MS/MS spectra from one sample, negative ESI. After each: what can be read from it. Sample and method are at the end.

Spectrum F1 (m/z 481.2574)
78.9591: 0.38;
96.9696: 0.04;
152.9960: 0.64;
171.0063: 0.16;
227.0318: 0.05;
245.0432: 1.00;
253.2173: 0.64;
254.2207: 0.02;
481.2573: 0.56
LPG 16:1, C22H43O9P, [M-H]-; lysophosphatidylglycerol by its class-specific fragments. Energy setting: 27.5.
Assigned peaks: 78.9591 O3P-; 152.9960 C3H6O5P-; 171.0063 C3H8O6P-; 245.0432 C6H14O8P-; 253.2173 C16H29O2-; 481.2573 C22H42O9P- (precursor)

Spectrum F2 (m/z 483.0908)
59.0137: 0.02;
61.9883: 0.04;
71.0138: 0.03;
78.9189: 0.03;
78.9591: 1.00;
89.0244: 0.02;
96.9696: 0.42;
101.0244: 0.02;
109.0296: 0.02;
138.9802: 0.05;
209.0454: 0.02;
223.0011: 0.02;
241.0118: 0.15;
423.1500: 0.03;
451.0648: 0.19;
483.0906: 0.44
C17H24O14P-; most likely C17H25O14P as [M-H]-. No structure assigned. (p = 0.98). Energy setting: 27.5.
Assigned peaks: 78.9591 O3P-; 96.9696 H2O4P-; 138.9802 C2H4O5P-; 241.0118 C6H10O8P-; 451.0648 C16H20O13P- loss of CH4O; 483.0906 C17H24O14P- (precursor)
Chance of each structure for C17H25O14P [M-H]-: COC(=O)C1=COC(OC2OC(COP(=O)(O)O)C(O)C(O)C2O)C2C1C=CC2(O)CO (in silico), p=12%; none of these, p=88%

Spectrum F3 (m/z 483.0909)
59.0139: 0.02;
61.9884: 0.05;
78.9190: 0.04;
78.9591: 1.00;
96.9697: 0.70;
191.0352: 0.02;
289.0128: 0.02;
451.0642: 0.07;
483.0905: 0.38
C17H24O14P-; most likely C17H25O14P as [M-H]-. No structure assigned. (p = 0.99). Energy setting: 27.5.
Assigned peaks: 78.9591 O3P-; 96.9697 H2O4P-; 483.0905 C17H24O14P- (precursor)
Chance of each structure for C17H25O14P [M-H]-: COC(=O)C1=COC(OC2OC(COP(=O)(O)O)C(O)C(O)C2O)C2C1C=CC2(O)CO (in silico), p=12%; none of these, p=88%

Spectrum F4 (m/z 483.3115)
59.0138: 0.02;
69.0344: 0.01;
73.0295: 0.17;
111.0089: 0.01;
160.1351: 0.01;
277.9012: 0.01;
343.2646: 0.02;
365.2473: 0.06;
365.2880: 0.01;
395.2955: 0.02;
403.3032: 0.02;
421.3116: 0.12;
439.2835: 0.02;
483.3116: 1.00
Composition C30H43O5-; not identified further. (p = 0.91). Energy setting: 27.5.
Assigned peaks: 59.0138 C2H3O2-; 69.0344 C4H5O-; 73.0295 C3H5O2-; 111.0089 C5H3O3-; 343.2646 C23H35O2-; 395.2955 C27H39O2- loss of C3H4O3; 421.3116 C29H41O2- loss of CH2O3; 483.3116 C30H43O5- (precursor)

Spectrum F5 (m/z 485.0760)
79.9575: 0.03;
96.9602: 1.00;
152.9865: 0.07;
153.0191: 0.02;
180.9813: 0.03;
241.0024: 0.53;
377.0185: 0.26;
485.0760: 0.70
C20H21O12S-; most likely C20H22O12S as [M-H]-. No structure assigned. (p = 0.96). Energy setting: 27.5.
Assigned peaks: 96.9602 HO4S-; 152.9865 C3H5O5S-; 241.0024 C6H9O8S-; 377.0185 C13H13O11S-; 485.0760 C20H21O12S- (precursor)

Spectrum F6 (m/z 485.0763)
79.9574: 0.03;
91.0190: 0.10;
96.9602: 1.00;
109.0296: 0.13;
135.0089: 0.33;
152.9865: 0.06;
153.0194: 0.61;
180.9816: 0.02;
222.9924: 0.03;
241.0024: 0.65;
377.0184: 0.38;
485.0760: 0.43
C20H21O12S-; most likely C20H22O12S as [M-H]-. No structure assigned. (p = 0.94). Energy setting: 27.5.
Assigned peaks: 96.9602 HO4S-; 109.0296 C6H5O2-; 152.9865 C3H5O5S-; 153.0194 C7H5O4-; 241.0024 C6H9O8S-; 377.0184 C13H13O11S-; 485.0760 C20H21O12S- (precursor)

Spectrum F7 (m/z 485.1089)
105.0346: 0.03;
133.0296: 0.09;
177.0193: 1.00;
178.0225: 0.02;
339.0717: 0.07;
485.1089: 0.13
C24H21O11-; most likely C24H22O11 as [M-H]-. No structure assigned. Likely class: Coumarins and derivatives. (p = 0.99). Energy setting: 27.5.
Assigned peaks: 133.0296 C8H5O2-; 177.0193 C9H5O4-; 485.1089 C24H21O11- (precursor)

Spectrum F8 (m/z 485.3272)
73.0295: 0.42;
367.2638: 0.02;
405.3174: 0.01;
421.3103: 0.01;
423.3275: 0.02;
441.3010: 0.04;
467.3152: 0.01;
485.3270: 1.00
C30H45O5-; most likely C30H46O5 as [M-H]-. No structure assigned. (p = 0.99). Energy setting: 27.5.
Assigned peaks: 73.0295 C3H5O2-; 423.3275 C29H43O2- loss of CH2O3; 441.3010 C28H41O4- loss of C2H4O; 485.3270 C30H45O5- (precursor)
Chance of each structure for C30H46O5 [M-H]-: Gardenolic acid B, CC(C)=CC(=O)CC(C)C1CCC2(C)C3CCC4C(C)(C(=O)O)C(O)CC(O)C45CC35CCC12C, p=6%; 1alpha-hydroxy S19159, C=C(CCC(C)C1CCC2C3=CCC4C(C)(C(=O)O)C(O)CC(O)C45CC35C(O)CC21C)C(C)C, p=4%; none of these, p=90%

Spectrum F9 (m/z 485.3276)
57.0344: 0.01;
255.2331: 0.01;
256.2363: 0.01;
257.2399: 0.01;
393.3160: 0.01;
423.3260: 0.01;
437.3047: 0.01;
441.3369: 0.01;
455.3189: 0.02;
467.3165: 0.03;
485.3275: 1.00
C30H45O5-; most likely C30H46O5 as [M-H]-. No structure assigned. Likely class: Prenol lipids. (p = 1.00). Energy setting: 27.5.
Assigned peaks: 57.0344 C3H5O-; 255.2331 C16H31O2-; 393.3160 C28H41O- loss of C2H4O4; 455.3189 C29H43O4- loss of CH2O; 467.3165 C30H43O4- loss of H2O; 485.3275 C30H45O5- (precursor)
Chance of each structure for C30H46O5 [M-H]-: CC1CCC2(C(=O)O)CCC3(C)C(=CCC4C5(C)CCC(=O)C(C)(CO)C5CCC43C)C2C1(C)O, p=17%; CC1CCC2(C(=O)O)CCC3(C)C(=CCC4C5(C)C(CO)=CC(C)(CO)C5CCC43C)C2C1(C)O, p=7%; CC1CCC2(C(=O)O)CCC3(C)C(=CCC4C5(C)CC(=O)CC(C)(CO)C5CCC43C)C2C1(C)O, p=5%; none of these, p=71%

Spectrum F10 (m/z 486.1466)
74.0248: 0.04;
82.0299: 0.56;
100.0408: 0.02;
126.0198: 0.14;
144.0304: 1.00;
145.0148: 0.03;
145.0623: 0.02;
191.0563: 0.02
Composition C17H28NO15-; not identified further. (p = 0.91). Energy setting: 27.5.
Assigned peaks: 74.0248 C2H4NO2-; 82.0299 C4H4NO-; 126.0198 C5H4NO3-; 144.0304 C5H6NO4-

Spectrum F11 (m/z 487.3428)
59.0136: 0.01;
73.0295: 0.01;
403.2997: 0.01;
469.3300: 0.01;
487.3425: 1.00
Composition C30H47O5-; not identified further. (p = 0.99). Energy setting: 27.5.
Assigned peaks: 59.0136 C2H3O2-; 73.0295 C3H5O2-; 487.3425 C30H47O5- (precursor)

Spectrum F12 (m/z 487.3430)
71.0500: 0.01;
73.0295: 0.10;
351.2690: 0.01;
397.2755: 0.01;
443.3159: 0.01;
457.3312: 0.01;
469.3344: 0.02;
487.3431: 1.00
Composition C30H47O5-; not identified further. Likely class: Steroids and steroid derivatives. (p = 1.00). Energy setting: 27.5.
Assigned peaks: 71.0500 C4H7O-; 73.0295 C3H5O2-; 397.2755 C26H37O3- loss of C4H10O2; 469.3344 C30H45O4- loss of H2O; 487.3431 C30H47O5- (precursor)

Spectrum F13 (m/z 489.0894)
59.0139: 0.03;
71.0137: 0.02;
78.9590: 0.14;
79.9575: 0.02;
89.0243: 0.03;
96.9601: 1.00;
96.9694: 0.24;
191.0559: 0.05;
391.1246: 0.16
Unknown. Energy setting: 27.5.

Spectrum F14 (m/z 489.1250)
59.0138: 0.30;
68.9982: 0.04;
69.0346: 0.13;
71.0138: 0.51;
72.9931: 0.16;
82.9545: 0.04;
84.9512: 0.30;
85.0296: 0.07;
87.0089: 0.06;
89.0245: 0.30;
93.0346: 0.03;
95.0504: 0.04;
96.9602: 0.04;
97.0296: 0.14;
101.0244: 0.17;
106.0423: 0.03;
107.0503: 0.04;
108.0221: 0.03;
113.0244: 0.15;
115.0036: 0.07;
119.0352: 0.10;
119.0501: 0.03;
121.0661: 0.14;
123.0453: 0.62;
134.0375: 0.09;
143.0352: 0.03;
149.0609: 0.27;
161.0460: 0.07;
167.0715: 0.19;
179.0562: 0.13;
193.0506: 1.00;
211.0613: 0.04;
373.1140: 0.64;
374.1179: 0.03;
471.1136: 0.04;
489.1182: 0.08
Composition C20H25O14-; not identified further. (p = 0.95). Energy setting: 27.5.
Assigned peaks: 59.0138 C2H3O2-; 69.0346 C4H5O-; 71.0138 C3H3O2-; 72.9931 C2HO3-; 85.0296 C4H5O2-; 87.0089 C3H3O3-; 89.0245 C3H5O3-; 97.0296 C5H5O2-; 101.0244 C4H5O3-; 113.0244 C5H5O3-; 115.0036 C4H3O4-; 119.0352 C4H7O4-; 121.0661 C8H9O-; 123.0453 C7H7O2-; 149.0609 C9H9O2-; 161.0460 C6H9O5-; 167.0715 C9H11O3-; 179.0562 C6H11O6-; 193.0506 C10H9O4-; 211.0613 C10H11O5-; 373.1140 C16H21O10-

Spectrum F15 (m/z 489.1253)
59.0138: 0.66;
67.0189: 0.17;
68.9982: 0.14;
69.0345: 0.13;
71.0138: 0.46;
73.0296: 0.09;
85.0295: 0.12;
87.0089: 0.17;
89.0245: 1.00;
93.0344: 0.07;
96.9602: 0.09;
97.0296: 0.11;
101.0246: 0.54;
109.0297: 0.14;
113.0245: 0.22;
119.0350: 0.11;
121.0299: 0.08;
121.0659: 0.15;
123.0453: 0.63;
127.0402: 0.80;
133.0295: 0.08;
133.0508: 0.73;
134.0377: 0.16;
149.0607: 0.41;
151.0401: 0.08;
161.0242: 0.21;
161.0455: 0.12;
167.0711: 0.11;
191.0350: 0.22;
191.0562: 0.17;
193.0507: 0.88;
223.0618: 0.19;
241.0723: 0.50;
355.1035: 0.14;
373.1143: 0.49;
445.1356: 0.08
Composition C20H25O14-; not identified further. (p = 0.95). Energy setting: 27.5.
Assigned peaks: 59.0138 C2H3O2-; 67.0189 C4H3O-; 68.9982 C3HO2-; 69.0345 C4H5O-; 71.0138 C3H3O2-; 73.0296 C3H5O2-; 85.0295 C4H5O2-; 87.0089 C3H3O3-; 89.0245 C3H5O3-; 93.0344 C6H5O-; 97.0296 C5H5O2-; 101.0246 C4H5O3-; 109.0297 C6H5O2-; 113.0245 C5H5O3-; 119.0350 C4H7O4-; 121.0299 C7H5O2-; 121.0659 C8H9O-; 123.0453 C7H7O2-; 127.0402 C6H7O3-; 133.0295 C8H5O2-; 133.0508 C5H9O4-; 134.0377 C8H6O2-•; 149.0607 C9H9O2-; 151.0401 C8H7O3-; 161.0242 C9H5O3-; 161.0455 C6H9O5-; 167.0711 C9H11O3-; 191.0350 C10H7O4-; 191.0562 C7H11O6-; 193.0507 C10H9O4-; 223.0618 C11H11O5-; 241.0723 C11H13O6-; 355.1035 C16H19O9-; 373.1143 C16H21O10-; 445.1356 C19H25O12- loss of CO2

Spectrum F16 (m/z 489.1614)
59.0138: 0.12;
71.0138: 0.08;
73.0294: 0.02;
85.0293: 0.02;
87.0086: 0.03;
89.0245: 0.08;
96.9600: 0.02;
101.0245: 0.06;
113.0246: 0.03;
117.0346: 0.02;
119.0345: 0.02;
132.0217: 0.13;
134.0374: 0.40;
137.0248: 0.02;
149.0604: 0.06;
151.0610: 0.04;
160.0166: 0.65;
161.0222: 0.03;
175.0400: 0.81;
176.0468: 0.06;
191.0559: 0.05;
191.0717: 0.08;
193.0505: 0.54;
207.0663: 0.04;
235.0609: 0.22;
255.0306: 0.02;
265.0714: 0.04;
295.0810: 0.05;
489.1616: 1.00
C21H29O13-; most likely C21H30O13 as [M-H]-. No structure assigned. Likely class: Fatty Acyls. (p = 1.00). Energy setting: 27.5.
Assigned peaks: 59.0138 C2H3O2-; 71.0138 C3H3O2-; 87.0086 C3H3O3-; 89.0245 C3H5O3-; 101.0245 C4H5O3-; 113.0246 C5H5O3-; 134.0374 C8H6O2-•; 149.0604 C9H9O2-; 151.0610 C5H11O5-; 175.0400 C10H7O3-; 191.0559 C7H11O6-; 191.0717 C11H11O3-; 193.0505 C10H9O4-; 207.0663 C11H11O4-; 235.0609 C12H11O5-; 489.1616 C21H29O13- (precursor)
Chance of each structure for C21H30O13 [M-H]-: COc1cc(C=CC(=O)OCC2OC(OCC(O)C(O)C(O)CO)C(O)C(O)C2O)ccc1O (in silico), p=11%; none of these, p=89%

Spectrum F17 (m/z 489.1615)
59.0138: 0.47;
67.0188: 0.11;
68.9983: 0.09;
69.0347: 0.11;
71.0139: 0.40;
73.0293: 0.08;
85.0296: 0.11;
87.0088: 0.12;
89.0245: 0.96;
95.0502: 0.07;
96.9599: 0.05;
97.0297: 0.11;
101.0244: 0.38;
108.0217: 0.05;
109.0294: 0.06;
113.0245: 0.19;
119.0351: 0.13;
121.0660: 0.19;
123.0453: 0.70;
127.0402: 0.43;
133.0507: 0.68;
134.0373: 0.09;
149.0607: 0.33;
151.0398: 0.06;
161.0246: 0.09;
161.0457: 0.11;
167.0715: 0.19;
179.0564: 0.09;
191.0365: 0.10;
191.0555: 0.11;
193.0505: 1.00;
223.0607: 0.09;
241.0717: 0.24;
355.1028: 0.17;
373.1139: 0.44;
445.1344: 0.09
Composition C21H29O13-; not identified further. (p = 0.99). Energy setting: 27.5.
Assigned peaks: 59.0138 C2H3O2-; 67.0188 C4H3O-; 68.9983 C3HO2-; 69.0347 C4H5O-; 71.0139 C3H3O2-; 73.0293 C3H5O2-; 85.0296 C4H5O2-; 87.0088 C3H3O3-; 89.0245 C3H5O3-; 95.0502 C6H7O-; 97.0297 C5H5O2-; 101.0244 C4H5O3-; 109.0294 C6H5O2-; 113.0245 C5H5O3-; 119.0351 C4H7O4-; 121.0660 C8H9O-; 123.0453 C7H7O2-; 127.0402 C6H7O3-; 133.0507 C5H9O4-; 149.0607 C9H9O2-; 151.0398 C8H7O3-; 161.0246 C9H5O3-; 161.0457 C6H9O5-; 167.0715 C9H11O3-; 179.0564 C6H11O6-; 193.0505 C10H9O4-; 241.0717 C11H13O6-; 373.1139 C16H21O10-

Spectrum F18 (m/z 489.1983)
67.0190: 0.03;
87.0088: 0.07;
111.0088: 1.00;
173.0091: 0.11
Ion formula probably C22H33O12-. (p = 0.57). Energy setting: 27.5.
Assigned peaks: 87.0088 C3H3O3-; 111.0088 C5H3O3-; 173.0091 C6H5O6-

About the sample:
Study organism: Gardenia jasminoides
Mass spectrometer: Q Exactive
Data set: Reference metabolome of Gardenia jasminoides, several tissues, redundant spectra removed
